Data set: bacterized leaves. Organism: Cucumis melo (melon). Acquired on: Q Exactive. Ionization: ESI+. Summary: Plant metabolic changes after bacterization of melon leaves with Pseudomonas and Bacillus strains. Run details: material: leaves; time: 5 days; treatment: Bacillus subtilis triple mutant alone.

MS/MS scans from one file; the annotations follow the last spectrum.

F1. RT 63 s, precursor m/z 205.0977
118.065 = 118 "C8H8N+ loss of C3H5NO2"
132.081 = 55 "C9H10N+ loss of C2H3NO2"
144.081 = 146 "C10H10N+ loss of CH3NO2"
146.060 = 870 "C9H8NO+ loss of C2H5NO"
159.092 = 91 "C10H11N2+ loss of CH2O2"
170.060 = 51 "C11H8NO+ loss of H2O + NH3"
188.071 = 1000 "C11H10NO2+ loss of NH3"
F2. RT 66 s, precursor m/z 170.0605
83.086 = 40
97.101 = 61
107.960 = 13
115.054 = 111 "C9H7+ loss of C2HNO"
124.076 = 21
128.951 = 62
142.065 = 144 "C10H8N+ loss of CO"
146.962 = 47
152.070 = 15
170.060 = 1000 "C11H8NO+ precursor"
F3. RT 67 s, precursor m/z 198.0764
124.040 = 1000 "C6H6NO2+ loss of C3H6O2"
138.055 = 119 "C7H8NO2+ loss of C2H4O2"
142.050 = 100 "C6H8NO3+ loss of C3H4O"
156.066 = 283 "C7H10NO3+ loss of C2H2O"
166.050 = 532 "C8H8NO3+ loss of CH4O"
184.061 = 495 "C8H10NO4+ loss of CH2"
198.076 = 210 "C9H12NO4+ precursor"

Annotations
F1 (205.0977): Level 2: Tryptophan | C11H12N2O2 | [M+H]+ | NC(Cc1c[nH]c2ccccc12)C(=O)O The isomer O=C(O)CNCc1c[nH]c2ccccc12 fits about as well.
F2 (170.0605): Ion formula C11H8NO+; adduct and structure open.
Chance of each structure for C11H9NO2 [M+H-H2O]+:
  Indoleacrylic acid, O=C(O)C=Cc1c[nH]c2ccccc12 0.48
  3-amino-2-naphthoic acid, Nc1cc2ccccc2cc1C(=O)O 0.07
  other 0.45
F3 (198.0764): Ion formula C9H12NO4+; adduct and structure open.
